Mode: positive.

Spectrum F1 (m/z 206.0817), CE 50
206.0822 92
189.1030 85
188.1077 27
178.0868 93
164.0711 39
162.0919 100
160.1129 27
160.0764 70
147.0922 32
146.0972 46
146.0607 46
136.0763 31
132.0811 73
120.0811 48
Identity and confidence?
Ion formula C11H12NO3+; adduct and structure open. Confidence 1.00.
Peaks:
  m/z 206.0822 precursor
  m/z 178.0868 C10H12NO2+ loss of CO
  m/z 164.0711 C9H10NO2+ loss of C2H2O
  m/z 162.0919 C10H12NO+ loss of CO2
  m/z 160.0764 C10H10NO+ loss of CH2O2
  m/z 146.0607 C9H8NO+ loss of C2H4O2
  m/z 136.0763 C8H10NO+ loss of C3H2O2
  m/z 132.0811 C9H10N+ loss of C2H2O3
  m/z 120.0811 C8H10N+ loss of C3H2O3

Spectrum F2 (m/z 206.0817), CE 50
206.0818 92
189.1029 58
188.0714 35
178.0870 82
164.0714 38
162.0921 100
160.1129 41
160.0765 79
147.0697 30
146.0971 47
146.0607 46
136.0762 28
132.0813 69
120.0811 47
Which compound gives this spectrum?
Ion formula C11H12NO3+; adduct and structure open. Confidence 1.00.
Peaks:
  m/z 206.0818 precursor
  m/z 188.0714 C11H10NO2+ loss of H2O
  m/z 178.0870 C10H12NO2+ loss of CO
  m/z 164.0714 C9H10NO2+ loss of C2H2O
  m/z 162.0921 C10H12NO+ loss of CO2
  m/z 160.0765 C10H10NO+ loss of CH2O2
  m/z 147.0697 C9H9NO+•
  m/z 146.0607 C9H8NO+ loss of C2H4O2
  m/z 136.0762 C8H10NO+ loss of C3H2O2
  m/z 132.0813 C9H10N+ loss of C2H2O3
  m/z 120.0811 C8H10N+ loss of C3H2O3

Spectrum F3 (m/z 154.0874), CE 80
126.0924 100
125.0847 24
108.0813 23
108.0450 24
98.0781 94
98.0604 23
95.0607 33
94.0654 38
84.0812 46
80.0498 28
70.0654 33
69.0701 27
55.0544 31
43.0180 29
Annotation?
Ion formula C8H12NO2+; adduct and structure open. Confidence 0.92.
Peaks:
  m/z 126.0924 C7H12NO+ loss of CO
  m/z 108.0813 C7H10N+ loss of CH2O2
  m/z 108.0450 C6H6NO+ loss of C2H6O
  m/z 98.0604 C5H8NO+ loss of C3H4O
  m/z 94.0654 C6H8N+ loss of C2H4O2
  m/z 84.0812 C5H10N+ loss of C3H2O2
  m/z 80.0498 C5H6N+ loss of C3H6O2
  m/z 70.0654 C4H8N+ loss of C4H4O2
  m/z 69.0701 C5H9+ loss of C3H3NO2
  m/z 55.0544 C4H7+ loss of C4H5NO2
  m/z 43.0180 C2H3O+

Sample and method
Acquired on: Thermo Orbitrap Exploris 480
Preparation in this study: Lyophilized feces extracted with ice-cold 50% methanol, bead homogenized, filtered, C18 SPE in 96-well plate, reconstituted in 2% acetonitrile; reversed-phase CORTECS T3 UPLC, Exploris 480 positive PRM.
Sample: clinical group: healthy control; extract: 50% methanol, C18 solid phase extraction; material: feces; condition: Control; chromatography: Reversed phase; CORTECS UPLC T3 (50 x 2.1mm, 1.6um)
Study: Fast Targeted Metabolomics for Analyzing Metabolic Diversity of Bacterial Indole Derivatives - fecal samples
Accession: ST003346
